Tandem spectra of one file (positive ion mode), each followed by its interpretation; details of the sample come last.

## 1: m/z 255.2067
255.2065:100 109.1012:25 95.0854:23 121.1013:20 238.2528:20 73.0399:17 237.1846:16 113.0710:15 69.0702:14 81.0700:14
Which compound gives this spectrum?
Tentative composition C14H27N2O2+. Eluted at 240 s.
Assigned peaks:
- 255.2065: C14H27N2O2+ precursor
- 113.0710: C5H9N2O+
- 109.1012: C8H13+
- 95.0854: C7H11+
- 81.0700: C6H9+
- 73.0399: C2H5N2O+
- 69.0702: C5H9+

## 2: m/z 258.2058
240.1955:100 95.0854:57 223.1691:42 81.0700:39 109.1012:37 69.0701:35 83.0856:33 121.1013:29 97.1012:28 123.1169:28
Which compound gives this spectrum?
Ion formula C14H28NO3+; adduct and structure open. Eluted at 241 s.
Assigned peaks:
- 240.1955: C14H26NO2+
- 223.1691: C14H23O2+
- 109.1012: C8H13+
- 97.1012: C7H13+
- 95.0854: C7H11+
- 83.0856: C6H11+
- 81.0700: C6H9+
- 69.0701: C5H9+

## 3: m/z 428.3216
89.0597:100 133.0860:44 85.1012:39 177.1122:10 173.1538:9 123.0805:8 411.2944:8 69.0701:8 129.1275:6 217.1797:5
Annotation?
Likely formula C20H42O8 ([M+NH4]+, ion C20H46NO8+). Eluted at 244 s.
Possible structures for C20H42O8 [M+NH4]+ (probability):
- CCCCCCOCCOCCOCCOCCOCCOCCOCCO 47%
- CCC(C)CCOCCOCCOCCOCCOCCOCCOCCO 12%
- other 41%
Assigned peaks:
- 411.2944: C20H43O8+
- 217.1797: C12H25O3+
- 177.1122: C8H17O4+
- 173.1538: C10H21O2+
- 133.0860: C6H13O3+
- 129.1275: C8H17O+
- 123.0805: C8H11O+
- 89.0597: C4H9O2+
- 85.1012: C6H13+
- 69.0701: C5H9+

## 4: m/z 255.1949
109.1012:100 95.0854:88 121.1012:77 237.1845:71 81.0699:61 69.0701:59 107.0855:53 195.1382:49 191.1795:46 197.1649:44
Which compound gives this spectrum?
Ion formula C15H27O3+; adduct and structure open. Eluted at 244 s.
Assigned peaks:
- 237.1845: C15H25O2+
- 195.1382: C12H19O2+
- 191.1795: C14H23+
- 109.1012: C8H13+
- 107.0855: C8H11+
- 95.0854: C7H11+
- 81.0699: C6H9+
- 69.0701: C5H9+

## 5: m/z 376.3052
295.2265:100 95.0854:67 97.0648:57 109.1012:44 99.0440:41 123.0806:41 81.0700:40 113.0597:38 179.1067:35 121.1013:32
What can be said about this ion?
Likely formula C20H38O5 ([M+NH4]+, ion C20H42NO5+). Eluted at 245 s.
Assigned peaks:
- 295.2265: C18H31O3+
- 179.1067: C11H15O2+
- 123.0806: C8H11O+
- 113.0597: C6H9O2+
- 109.1012: C8H13+
- 99.0440: C5H7O2+
- 97.0648: C6H9O+
- 95.0854: C7H11+
- 81.0700: C6H9+

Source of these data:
Mass spectrometer: Q Exactive
Run type: blank
Study: Mice GI lumen contents
